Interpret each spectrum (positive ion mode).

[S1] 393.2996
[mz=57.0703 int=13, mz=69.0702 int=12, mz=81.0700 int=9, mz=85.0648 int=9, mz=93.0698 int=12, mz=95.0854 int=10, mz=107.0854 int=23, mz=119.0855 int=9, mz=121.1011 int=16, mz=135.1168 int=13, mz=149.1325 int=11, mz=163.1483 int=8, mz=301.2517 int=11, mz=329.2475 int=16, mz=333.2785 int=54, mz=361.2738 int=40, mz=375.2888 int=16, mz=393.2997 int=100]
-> Composition C24H41O4+; not identified further. Eluted at 4.9 min.
Fragment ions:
  57.0703 C4H9+
  69.0702 C5H9+
  81.0700 C6H9+
  85.0648 C5H9O+
  93.0698 C7H9+
  95.0854 C7H11+
  107.0854 C8H11+
  119.0855 C9H11+
  121.1011 C9H13+
  135.1168 C10H15+
  149.1325 C11H17+
  163.1483 C12H19+
  301.2517 C21H33O+ loss of C3H8O3
  329.2475 C22H33O2+ loss of C2H8O2
  333.2785 C22H37O2+ loss of C2H4O2
  361.2738 C23H37O3+ loss of CH4O
  375.2888 C24H39O3+ loss of H2O
  393.2997 C24H41O4+ (precursor)

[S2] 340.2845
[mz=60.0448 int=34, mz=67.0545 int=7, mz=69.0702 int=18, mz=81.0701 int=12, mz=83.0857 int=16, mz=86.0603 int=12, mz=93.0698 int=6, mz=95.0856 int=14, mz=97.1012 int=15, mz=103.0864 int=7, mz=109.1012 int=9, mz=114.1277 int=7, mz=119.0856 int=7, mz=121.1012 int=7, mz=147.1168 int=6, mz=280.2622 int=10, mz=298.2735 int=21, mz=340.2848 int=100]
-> Composition C20H38NO3+; not identified further. Eluted at 4.9 min.
Fragment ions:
  60.0448 C2H6NO+
  67.0545 C5H7+
  69.0702 C5H9+
  81.0701 C6H9+
  83.0857 C6H11+
  86.0603 C4H8NO+
  93.0698 C7H9+
  95.0856 C7H11+
  97.1012 C7H13+
  109.1012 C8H13+
  114.1277 C7H16N+
  119.0856 C9H11+
  121.1012 C9H13+
  147.1168 C11H15+
  280.2622 C18H34NO+ loss of C2H4O2
  298.2735 C18H36NO2+ loss of C2H2O
  340.2848 C20H38NO3+ (precursor)

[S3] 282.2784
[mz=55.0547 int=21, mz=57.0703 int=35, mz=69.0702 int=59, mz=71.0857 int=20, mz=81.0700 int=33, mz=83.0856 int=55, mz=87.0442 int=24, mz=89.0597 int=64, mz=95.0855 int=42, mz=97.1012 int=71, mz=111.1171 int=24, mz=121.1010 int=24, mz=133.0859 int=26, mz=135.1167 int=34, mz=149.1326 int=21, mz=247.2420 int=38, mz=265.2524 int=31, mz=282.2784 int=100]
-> Composition C18H36NO+; not identified further. Likely class: Fatty Acyls. Eluted at 5.3 min.
Fragment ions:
  55.0547 C4H7+
  57.0703 C4H9+
  69.0702 C5H9+
  71.0857 C5H11+
  81.0700 C6H9+
  83.0856 C6H11+
  95.0855 C7H11+
  97.1012 C7H13+
  111.1171 C8H15+
  121.1010 C9H13+
  135.1167 C10H15+
  149.1326 C11H17+
  247.2420 C18H31+ loss of H2O + NH3
  265.2524 C18H33O+ loss of NH3
  282.2784 C18H36NO+ (precursor)

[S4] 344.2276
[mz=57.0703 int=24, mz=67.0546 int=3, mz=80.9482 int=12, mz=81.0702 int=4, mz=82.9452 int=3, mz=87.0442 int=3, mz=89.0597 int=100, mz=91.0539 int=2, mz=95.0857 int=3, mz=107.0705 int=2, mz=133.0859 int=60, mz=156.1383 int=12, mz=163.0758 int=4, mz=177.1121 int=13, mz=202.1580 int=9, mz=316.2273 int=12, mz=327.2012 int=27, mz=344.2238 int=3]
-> C14H30O8, seen as [M+NH4]+; assigned to heptaethylene glycol, OCCOCCOCCOCCOCCOCCOCCO. Likely class: Organooxygen compounds. Eluted at 5.3 min.
Chance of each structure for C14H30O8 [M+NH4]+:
  heptaethylene glycol, OCCOCCOCCOCCOCCOCCOCCO: 91%
  something else: 9%
Fragment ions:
  57.0703 C4H9+
  89.0597 C4H9O2+ (piece *CCOCCO)
  133.0859 C6H13O3+ (piece *CCOCCOCCO)
  156.1383 C9H18NO+
  177.1121 C8H17O4+ (piece *CCOCCOCCOCCO)
  327.2012 C14H31O8+ loss of NH3
  344.2238 C14H34NO8+ (precursor)

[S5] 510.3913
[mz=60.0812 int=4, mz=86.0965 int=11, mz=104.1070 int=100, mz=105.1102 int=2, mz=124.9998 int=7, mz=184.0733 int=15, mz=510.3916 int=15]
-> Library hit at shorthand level: LPC O-18:0 | C26H56NO6P | [M+H]+. Belongs to ether lysophosphatidylcholine. Eluted at 4.9 min.
Fragment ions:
  60.0812 C3H10N+
  86.0965 C5H12N+
  104.1070 C5H14NO+
  124.9998 C2H6O4P+
  184.0733 C5H15NO4P+
  510.3916 C26H57NO6P+ (precursor)

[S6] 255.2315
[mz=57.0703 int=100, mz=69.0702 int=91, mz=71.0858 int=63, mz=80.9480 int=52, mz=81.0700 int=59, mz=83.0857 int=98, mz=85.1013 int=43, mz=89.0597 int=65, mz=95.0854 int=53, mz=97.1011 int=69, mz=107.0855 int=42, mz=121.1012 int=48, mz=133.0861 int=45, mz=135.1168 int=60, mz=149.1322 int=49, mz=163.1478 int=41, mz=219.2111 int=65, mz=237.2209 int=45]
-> Composition C16H31O2+; not identified further. Likely class: Fatty Acyls. Eluted at 5.3 min.
Fragment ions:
  57.0703 C4H9+
  69.0702 C5H9+
  71.0858 C5H11+
  81.0700 C6H9+
  83.0857 C6H11+
  85.1013 C6H13+
  95.0854 C7H11+
  97.1011 C7H13+
  107.0855 C8H11+
  121.1012 C9H13+
  135.1168 C10H15+
  219.2111 C16H27+ loss of 2 H2O
  237.2209 C16H29O+ loss of H2O

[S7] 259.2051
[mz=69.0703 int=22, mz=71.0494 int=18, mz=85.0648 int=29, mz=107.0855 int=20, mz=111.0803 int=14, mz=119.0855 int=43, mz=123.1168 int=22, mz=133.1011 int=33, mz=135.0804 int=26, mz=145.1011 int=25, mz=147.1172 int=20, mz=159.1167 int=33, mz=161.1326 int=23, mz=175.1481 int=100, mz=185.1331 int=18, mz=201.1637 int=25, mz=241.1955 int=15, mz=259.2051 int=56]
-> Composition C18H27O+; not identified further. Likely class: Prenol lipids. Eluted at 5.2 min.
Fragment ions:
  69.0703 C5H9+
  71.0494 C4H7O+
  85.0648 C5H9O+
  107.0855 C8H11+
  111.0803 C7H11O+
  119.0855 C9H11+
  123.1168 C9H15+
  133.1011 C10H13+
  135.0804 C9H11O+
  145.1011 C11H13+
  147.1172 C11H15+
  159.1167 C12H15+
  161.1326 C12H17+ loss of C6H10O
  175.1481 C13H19+ loss of C5H8O
  185.1331 C14H17+ loss of C4H10O
  201.1637 C15H21+ loss of C3H6O
  241.1955 C18H25+ loss of H2O
  259.2051 C18H27O+ (precursor)

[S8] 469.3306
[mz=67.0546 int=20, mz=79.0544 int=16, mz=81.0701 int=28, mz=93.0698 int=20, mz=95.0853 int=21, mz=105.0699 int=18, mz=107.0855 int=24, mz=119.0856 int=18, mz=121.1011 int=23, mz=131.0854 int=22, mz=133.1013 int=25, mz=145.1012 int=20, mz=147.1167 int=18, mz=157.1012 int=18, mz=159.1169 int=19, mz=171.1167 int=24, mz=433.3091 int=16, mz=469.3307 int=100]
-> Composition C30H45O4+; not identified further. Eluted at 5.2 min.
Fragment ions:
  67.0546 C5H7+
  79.0544 C6H7+
  81.0701 C6H9+
  93.0698 C7H9+
  95.0853 C7H11+
  105.0699 C8H9+
  107.0855 C8H11+
  119.0856 C9H11+
  121.1011 C9H13+
  131.0854 C10H11+
  133.1013 C10H13+
  145.1012 C11H13+
  147.1167 C11H15+
  157.1012 C12H13+
  159.1169 C12H15+
  171.1167 C13H15+
  433.3091 C30H41O2+ loss of 2 H2O
  469.3307 C30H45O4+ (precursor)

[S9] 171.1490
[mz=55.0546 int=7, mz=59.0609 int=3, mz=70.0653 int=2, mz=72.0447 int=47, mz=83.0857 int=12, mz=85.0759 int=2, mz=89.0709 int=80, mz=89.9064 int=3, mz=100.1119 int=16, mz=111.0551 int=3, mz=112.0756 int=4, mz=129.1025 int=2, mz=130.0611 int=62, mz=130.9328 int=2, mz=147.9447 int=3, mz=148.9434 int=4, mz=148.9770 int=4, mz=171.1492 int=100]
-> Ion C9H19N2O+, likely [M+H]+ of C9H18N2O; structure open. Eluted at 5.1 min.
Fragment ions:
  55.0546 C4H7+
  72.0447 C3H6NO+ loss of C6H13N
  83.0857 C6H11+ loss of C3H8N2O
  89.0709 C3H9N2O+ loss of C6H10
  100.1119 C6H14N+ loss of C3H5NO
  112.0756 C6H10NO+ loss of C3H9N
  171.1492 C9H19N2O+ (precursor)

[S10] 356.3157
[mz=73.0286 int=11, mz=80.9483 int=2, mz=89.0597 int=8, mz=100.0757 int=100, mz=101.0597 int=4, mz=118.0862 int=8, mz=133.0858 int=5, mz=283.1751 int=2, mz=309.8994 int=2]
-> Ion C21H42NO3+, likely [M+H]+ of C21H41NO3; structure open. Likely class: Carboxylic acids and derivatives. Eluted at 5.1 min.
Fragment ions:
  73.0286 C3H5O2+
  100.0757 C5H10NO+
  101.0597 C5H9O2+
  118.0862 C5H12NO2+

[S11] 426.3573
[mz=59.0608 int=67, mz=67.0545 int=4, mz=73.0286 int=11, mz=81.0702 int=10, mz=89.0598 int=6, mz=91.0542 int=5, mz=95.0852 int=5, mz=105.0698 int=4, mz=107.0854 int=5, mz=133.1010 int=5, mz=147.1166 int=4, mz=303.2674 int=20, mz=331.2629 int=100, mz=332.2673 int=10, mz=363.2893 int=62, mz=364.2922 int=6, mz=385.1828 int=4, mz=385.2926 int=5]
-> Ion C25H48NO4+, likely [M+NH4]+ of C25H44O4; structure open. Likely class: Fatty Acyls. Eluted at 4.8 min.
Fragment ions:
  67.0545 C5H7+
  73.0286 C3H5O2+
  81.0702 C6H9+
  91.0542 C7H7+
  95.0852 C7H11+
  105.0698 C8H9+
  107.0854 C8H11+
  133.1010 C10H13+
  147.1166 C11H15+
  331.2629 C22H35O2+ loss of C3H13NO2
  363.2893 C23H39O3+ loss of C2H9NO

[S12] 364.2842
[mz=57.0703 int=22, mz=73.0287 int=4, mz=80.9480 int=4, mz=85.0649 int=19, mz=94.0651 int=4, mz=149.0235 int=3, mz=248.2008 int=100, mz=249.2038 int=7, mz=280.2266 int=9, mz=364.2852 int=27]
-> Composition C22H38NO3+; not identified further. Eluted at 5.4 min.
Fragment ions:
  57.0703 C4H9+
  73.0287 C3H5O2+
  85.0649 C5H9O+
  248.2008 C16H26NO+
  280.2266 C17H30NO2+ loss of C5H8O
  364.2852 C22H38NO3+ (precursor)

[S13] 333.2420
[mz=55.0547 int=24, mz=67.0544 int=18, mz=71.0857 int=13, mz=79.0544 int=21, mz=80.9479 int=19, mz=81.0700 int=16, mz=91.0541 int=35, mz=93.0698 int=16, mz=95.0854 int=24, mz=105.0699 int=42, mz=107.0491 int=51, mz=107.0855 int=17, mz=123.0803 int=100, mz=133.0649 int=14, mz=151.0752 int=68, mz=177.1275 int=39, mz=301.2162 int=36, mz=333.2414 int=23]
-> Composition C21H33O3+; not identified further. Eluted at 5.3 min.
Fragment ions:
  55.0547 C4H7+
  67.0544 C5H7+
  71.0857 C5H11+
  79.0544 C6H7+
  81.0700 C6H9+
  91.0541 C7H7+
  93.0698 C7H9+
  95.0854 C7H11+
  105.0699 C8H9+
  107.0491 C7H7O+
  107.0855 C8H11+
  123.0803 C8H11O+
  133.0649 C9H9O+
  151.0752 C9H11O2+
  177.1275 C12H17O+
  301.2162 C20H29O2+ loss of CH4O
  333.2414 C21H33O3+ (precursor)

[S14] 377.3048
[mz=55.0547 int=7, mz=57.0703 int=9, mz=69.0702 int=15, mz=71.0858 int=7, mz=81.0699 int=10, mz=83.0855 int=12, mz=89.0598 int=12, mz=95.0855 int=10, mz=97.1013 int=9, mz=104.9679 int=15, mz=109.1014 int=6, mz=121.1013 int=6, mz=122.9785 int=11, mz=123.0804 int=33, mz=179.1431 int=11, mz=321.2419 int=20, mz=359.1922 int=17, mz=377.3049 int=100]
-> Composition C24H41O3+; not identified further. Eluted at 5.2 min.
Chance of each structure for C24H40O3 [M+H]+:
  CCCCCc1oc(C=CCCCCCCCCCCC(=O)O)c(C)c1C (in silico): 17%
  something else: 83%
Fragment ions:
  55.0547 C4H7+
  57.0703 C4H9+
  69.0702 C5H9+
  71.0858 C5H11+
  81.0699 C6H9+
  83.0855 C6H11+
  95.0855 C7H11+
  97.1013 C7H13+
  109.1014 C8H13+
  121.1013 C9H13+
  123.0804 C8H11O+
  179.1431 C12H19O+
  321.2419 C20H33O3+ loss of C4H8
  377.3049 C24H41O3+ (precursor)

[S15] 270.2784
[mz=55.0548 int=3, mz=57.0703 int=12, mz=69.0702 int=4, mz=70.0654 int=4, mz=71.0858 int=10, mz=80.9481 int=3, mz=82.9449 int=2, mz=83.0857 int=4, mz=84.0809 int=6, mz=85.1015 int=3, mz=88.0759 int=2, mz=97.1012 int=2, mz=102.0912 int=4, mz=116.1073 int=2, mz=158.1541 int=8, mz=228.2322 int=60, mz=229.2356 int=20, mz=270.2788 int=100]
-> Ion C17H36NO+, likely [M+H]+ of C17H35NO; structure open. Eluted at 5.4 min.
Fragment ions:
  55.0548 C4H7+
  57.0703 C4H9+
  69.0702 C5H9+
  70.0654 C4H8N+
  71.0858 C5H11+
  83.0857 C6H11+
  84.0809 C5H10N+
  85.1015 C6H13+
  102.0912 C5H12NO+
  158.1541 C9H20NO+
  228.2322 C14H30NO+ loss of C3H6
  270.2788 C17H36NO+ (precursor)

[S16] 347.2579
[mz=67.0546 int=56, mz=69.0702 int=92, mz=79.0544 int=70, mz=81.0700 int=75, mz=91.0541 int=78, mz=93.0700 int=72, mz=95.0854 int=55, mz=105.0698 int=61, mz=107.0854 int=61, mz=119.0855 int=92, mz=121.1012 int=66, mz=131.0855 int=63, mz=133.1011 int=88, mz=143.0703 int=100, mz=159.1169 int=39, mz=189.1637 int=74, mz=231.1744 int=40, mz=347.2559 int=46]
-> Composition C22H35O3+; not identified further. Eluted at 5.0 min.
Fragment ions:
  67.0546 C5H7+
  69.0702 C5H9+
  79.0544 C6H7+
  81.0700 C6H9+
  91.0541 C7H7+
  93.0700 C7H9+
  95.0854 C7H11+
  105.0698 C8H9+
  107.0854 C8H11+
  119.0855 C9H11+
  121.1012 C9H13+
  131.0855 C10H11+
  133.1011 C10H13+
  143.0703 C7H11O3+
  159.1169 C12H15+
  189.1637 C14H21+
  231.1744 C16H23O+
  347.2559 C22H35O3+ (precursor)

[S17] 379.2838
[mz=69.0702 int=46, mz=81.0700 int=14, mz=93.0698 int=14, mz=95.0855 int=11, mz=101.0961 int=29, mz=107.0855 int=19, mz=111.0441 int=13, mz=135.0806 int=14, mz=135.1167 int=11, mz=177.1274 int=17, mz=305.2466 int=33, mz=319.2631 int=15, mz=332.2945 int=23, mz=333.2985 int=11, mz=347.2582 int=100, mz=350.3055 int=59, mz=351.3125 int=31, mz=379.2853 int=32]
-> Composition C23H39O4+; not identified further. Eluted at 5.1 min.
Fragment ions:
  69.0702 C5H9+
  81.0700 C6H9+
  93.0698 C7H9+
  95.0855 C7H11+
  101.0961 C6H13O+
  107.0855 C8H11+
  111.0441 C6H7O2+
  135.0806 C9H11O+
  135.1167 C10H15+
  177.1274 C12H17O+
  305.2466 C20H33O2+ loss of C3H6O2
  319.2631 C21H35O2+ loss of C2H4O2
  347.2582 C22H35O3+ loss of CH4O
  379.2853 C23H39O4+ (precursor)

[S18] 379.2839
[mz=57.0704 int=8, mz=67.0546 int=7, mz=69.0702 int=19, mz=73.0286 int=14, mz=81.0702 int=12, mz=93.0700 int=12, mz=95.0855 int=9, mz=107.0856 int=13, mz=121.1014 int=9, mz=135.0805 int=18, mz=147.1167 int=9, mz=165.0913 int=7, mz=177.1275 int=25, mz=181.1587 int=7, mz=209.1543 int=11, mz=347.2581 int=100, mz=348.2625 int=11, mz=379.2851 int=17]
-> Composition C23H39O4+; not identified further. Eluted at 5.5 min.
Fragment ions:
  57.0704 C4H9+
  67.0546 C5H7+
  69.0702 C5H9+
  73.0286 C3H5O2+
  81.0702 C6H9+
  93.0700 C7H9+
  95.0855 C7H11+
  107.0856 C8H11+
  121.1014 C9H13+
  135.0805 C9H11O+
  147.1167 C11H15+
  165.0913 C10H13O2+
  177.1275 C12H17O+
  181.1587 C12H21O+
  209.1543 C13H21O2+
  347.2581 C22H35O3+ loss of CH4O
  379.2851 C23H39O4+ (precursor)

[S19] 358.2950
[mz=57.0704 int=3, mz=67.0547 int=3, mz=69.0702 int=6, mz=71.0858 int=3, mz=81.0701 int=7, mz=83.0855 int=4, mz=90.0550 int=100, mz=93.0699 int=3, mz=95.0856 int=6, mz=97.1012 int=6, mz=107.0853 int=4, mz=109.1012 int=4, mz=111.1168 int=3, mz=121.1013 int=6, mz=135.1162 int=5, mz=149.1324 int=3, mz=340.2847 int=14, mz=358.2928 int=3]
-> Composition C20H40NO4+; not identified further. Likely class: Carboxylic acids and derivatives. Eluted at 4.8 min.
Fragment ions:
  69.0702 C5H9+
  81.0701 C6H9+
  83.0855 C6H11+
  90.0550 C3H8NO2+
  95.0856 C7H11+
  97.1012 C7H13+
  107.0853 C8H11+
  121.1013 C9H13+
  135.1162 C10H15+
  340.2847 C20H38NO3+ loss of H2O
  358.2928 C20H40NO4+ (precursor)

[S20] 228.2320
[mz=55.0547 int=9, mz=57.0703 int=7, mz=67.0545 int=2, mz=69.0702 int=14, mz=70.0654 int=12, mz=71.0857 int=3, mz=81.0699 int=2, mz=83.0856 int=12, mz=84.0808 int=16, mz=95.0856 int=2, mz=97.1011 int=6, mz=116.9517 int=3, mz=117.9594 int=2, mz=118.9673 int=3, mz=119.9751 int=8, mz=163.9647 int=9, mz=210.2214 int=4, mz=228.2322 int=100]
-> Composition C14H30NO+; not identified further. Eluted at 5.4 min.
Fragment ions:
  55.0547 C4H7+
  57.0703 C4H9+
  67.0545 C5H7+
  69.0702 C5H9+
  70.0654 C4H8N+
  71.0857 C5H11+
  81.0699 C6H9+
  83.0856 C6H11+
  84.0808 C5H10N+
  95.0856 C7H11+
  97.1011 C7H13+
  210.2214 C14H28N+ loss of H2O
  228.2322 C14H30NO+ (precursor)

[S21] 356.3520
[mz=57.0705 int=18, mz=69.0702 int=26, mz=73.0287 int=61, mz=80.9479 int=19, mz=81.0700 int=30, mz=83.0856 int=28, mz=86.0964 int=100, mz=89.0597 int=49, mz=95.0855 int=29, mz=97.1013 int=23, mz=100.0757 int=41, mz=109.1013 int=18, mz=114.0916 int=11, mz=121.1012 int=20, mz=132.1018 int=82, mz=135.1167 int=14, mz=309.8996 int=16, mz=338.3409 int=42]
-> Ion C22H46NO2+, likely [M+H]+ of C22H45NO2; structure open. Likely class: Carboxylic acids and derivatives. Eluted at 5.3 min.
Fragment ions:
  57.0705 C4H9+
  69.0702 C5H9+
  73.0287 C3H5O2+
  81.0700 C6H9+
  83.0856 C6H11+
  86.0964 C5H12N+
  95.0855 C7H11+
  97.1013 C7H13+
  100.0757 C5H10NO+
  109.1013 C8H13+
  114.0916 C6H12NO+
  121.1012 C9H13+
  132.1018 C6H14NO2+
  135.1167 C10H15+
  338.3409 C22H44NO+ loss of H2O

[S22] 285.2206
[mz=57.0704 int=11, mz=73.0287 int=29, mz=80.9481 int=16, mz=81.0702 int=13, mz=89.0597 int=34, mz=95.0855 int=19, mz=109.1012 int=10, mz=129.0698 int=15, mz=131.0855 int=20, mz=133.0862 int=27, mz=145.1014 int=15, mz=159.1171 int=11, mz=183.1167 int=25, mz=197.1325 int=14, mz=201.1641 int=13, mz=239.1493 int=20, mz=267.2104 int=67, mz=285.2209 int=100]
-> Composition C20H29O+; not identified further. Eluted at 5.1 min.
Fragment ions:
  57.0704 C4H9+
  81.0702 C6H9+
  95.0855 C7H11+
  109.1012 C8H13+
  129.0698 C10H9+
  131.0855 C10H11+
  145.1014 C11H13+
  159.1171 C12H15+
  183.1167 C14H15+
  197.1325 C15H17+ loss of C5H12O
  201.1641 C15H21+ loss of C5H8O
  267.2104 C20H27+ loss of H2O
  285.2209 C20H29O+ (precursor)

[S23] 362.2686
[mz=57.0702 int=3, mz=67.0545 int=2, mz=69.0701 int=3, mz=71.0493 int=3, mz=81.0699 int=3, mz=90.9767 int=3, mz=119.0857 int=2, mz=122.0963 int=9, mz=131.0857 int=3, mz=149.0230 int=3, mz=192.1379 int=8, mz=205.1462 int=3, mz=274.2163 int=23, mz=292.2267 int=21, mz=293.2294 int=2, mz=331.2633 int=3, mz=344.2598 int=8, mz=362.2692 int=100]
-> Composition C22H36NO3+; not identified further. Eluted at 5.0 min.
Fragment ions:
  57.0702 C4H9+
  67.0545 C5H7+
  69.0701 C5H9+
  71.0493 C4H7O+
  81.0699 C6H9+
  119.0857 C9H11+
  122.0963 C8H12N+
  131.0857 C10H11+
  149.0230 C8H5O3+
  192.1379 C12H18NO+
  205.1462 C13H19NO+•
  274.2163 C18H28NO+ loss of C4H8O2
  292.2267 C18H30NO2+ loss of C4H6O
  344.2598 C22H34NO2+ loss of H2O
  362.2692 C22H36NO3+ (precursor)

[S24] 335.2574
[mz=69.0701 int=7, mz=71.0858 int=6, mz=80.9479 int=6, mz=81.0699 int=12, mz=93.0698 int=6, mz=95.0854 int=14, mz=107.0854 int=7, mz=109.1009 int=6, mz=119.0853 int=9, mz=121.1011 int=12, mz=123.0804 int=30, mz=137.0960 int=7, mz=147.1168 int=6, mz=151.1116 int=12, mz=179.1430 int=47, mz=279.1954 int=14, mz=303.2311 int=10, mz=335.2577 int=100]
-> Composition C21H35O3+; not identified further. Eluted at 5.1 min.
Fragment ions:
  69.0701 C5H9+
  71.0858 C5H11+
  81.0699 C6H9+
  93.0698 C7H9+
  95.0854 C7H11+
  107.0854 C8H11+
  109.1009 C8H13+
  119.0853 C9H11+
  121.1011 C9H13+
  123.0804 C8H11O+
  137.0960 C9H13O+
  147.1168 C11H15+
  151.1116 C10H15O+
  179.1430 C12H19O+
  279.1954 C17H27O3+ loss of C4H8
  303.2311 C20H31O2+ loss of CH4O
  335.2577 C21H35O3+ (precursor)

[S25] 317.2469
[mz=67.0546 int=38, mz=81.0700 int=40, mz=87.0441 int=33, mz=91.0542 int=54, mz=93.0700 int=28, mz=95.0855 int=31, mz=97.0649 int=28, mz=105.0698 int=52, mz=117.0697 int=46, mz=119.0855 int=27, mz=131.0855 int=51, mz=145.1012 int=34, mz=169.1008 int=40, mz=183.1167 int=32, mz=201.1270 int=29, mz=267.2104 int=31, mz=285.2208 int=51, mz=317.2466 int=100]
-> Composition C21H33O2+; not identified further. Eluted at 4.9 min.
Fragment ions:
  67.0546 C5H7+
  81.0700 C6H9+
  87.0441 C4H7O2+
  91.0542 C7H7+
  93.0700 C7H9+
  95.0855 C7H11+
  97.0649 C6H9O+
  105.0698 C8H9+
  117.0697 C9H9+
  119.0855 C9H11+
  131.0855 C10H11+
  145.1012 C11H13+
  169.1008 C13H13+
  201.1270 C14H17O+
  267.2104 C20H27+ loss of CH6O2
  285.2208 C20H29O+ loss of CH4O
  317.2466 C21H33O2+ (precursor)

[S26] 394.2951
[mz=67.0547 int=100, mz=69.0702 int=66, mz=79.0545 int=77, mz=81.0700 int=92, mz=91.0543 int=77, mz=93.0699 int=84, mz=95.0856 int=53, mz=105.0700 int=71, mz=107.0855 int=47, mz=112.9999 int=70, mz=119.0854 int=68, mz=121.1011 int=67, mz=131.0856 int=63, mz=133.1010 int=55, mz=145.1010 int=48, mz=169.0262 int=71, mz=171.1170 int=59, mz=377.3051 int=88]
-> Composition C23H40NO4+; not identified further. Eluted at 4.8 min.
Fragment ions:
  67.0547 C5H7+
  69.0702 C5H9+
  79.0545 C6H7+
  81.0700 C6H9+
  91.0543 C7H7+
  93.0699 C7H9+
  95.0856 C7H11+
  105.0700 C8H9+
  107.0855 C8H11+
  119.0854 C9H11+
  121.1011 C9H13+
  131.0856 C10H11+
  133.1010 C10H13+
  145.1010 C11H13+
  171.1170 C13H15+

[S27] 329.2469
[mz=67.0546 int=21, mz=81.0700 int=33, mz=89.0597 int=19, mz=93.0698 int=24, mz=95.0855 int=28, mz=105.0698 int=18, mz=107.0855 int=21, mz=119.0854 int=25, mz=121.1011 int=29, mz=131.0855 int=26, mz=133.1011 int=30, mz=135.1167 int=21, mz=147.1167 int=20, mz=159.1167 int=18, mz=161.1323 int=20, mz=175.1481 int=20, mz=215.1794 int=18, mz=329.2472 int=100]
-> Composition C22H33O2+; not identified further. Likely class: Fatty Acyls. Eluted at 5.3 min.
Fragment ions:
  67.0546 C5H7+
  81.0700 C6H9+
  93.0698 C7H9+
  95.0855 C7H11+
  105.0698 C8H9+
  107.0855 C8H11+
  119.0854 C9H11+
  121.1011 C9H13+
  131.0855 C10H11+
  133.1011 C10H13+
  135.1167 C10H15+
  147.1167 C11H15+
  159.1167 C12H15+
  161.1323 C12H17+
  175.1481 C13H19+
  215.1794 C16H23+
  329.2472 C22H33O2+ (precursor)

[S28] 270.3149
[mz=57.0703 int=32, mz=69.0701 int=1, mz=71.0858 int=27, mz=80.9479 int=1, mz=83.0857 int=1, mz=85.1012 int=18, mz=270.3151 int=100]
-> Composition C18H40N+; not identified further. Likely class: Organonitrogen compounds. Eluted at 5.0 min.
Fragment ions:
  57.0703 C4H9+
  71.0858 C5H11+
  85.1012 C6H13+
  270.3151 C18H40N+ (precursor)

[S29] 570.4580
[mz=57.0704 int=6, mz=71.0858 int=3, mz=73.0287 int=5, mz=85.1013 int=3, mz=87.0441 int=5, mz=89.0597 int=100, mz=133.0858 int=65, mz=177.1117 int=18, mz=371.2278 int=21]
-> Ion C29H64NO9+, likely [M+NH4]+ of C29H60O9; structure open. Likely class: Organooxygen compounds. Eluted at 5.1 min.
Chance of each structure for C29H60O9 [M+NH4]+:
  CCCCCCCCCCCC(C)OCCOCCOCCOCCOCCOCCOCCOCCO: 26%
  CCCCCCCCCCCCCOCCOCCOCCOCCOCCOCCOCCOCCO: 14%
  CCCCCCCCCCC(CC)OCCOCCOCCOCCOCCOCCOCCOCCO (in silico): 4%
  CCCCCCC(CCCCCC)OCCOCCOCCOCCOCCOCCOCCOCCO (in silico): 3%
  something else: 53%
Fragment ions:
  57.0704 C4H9+
  73.0287 C3H5O2+
  87.0441 C4H7O2+
  89.0597 C4H9O2+
  133.0858 C6H13O3+
  177.1117 C8H17O4+
  371.2278 C16H35O9+

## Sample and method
Source given for the study: environmental samples
Mass spectrometer: Q Exactive
Preparation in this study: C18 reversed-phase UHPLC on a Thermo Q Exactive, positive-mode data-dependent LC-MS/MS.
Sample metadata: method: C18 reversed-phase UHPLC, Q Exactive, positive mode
Project: EMP 500 Metabolomics
MassIVE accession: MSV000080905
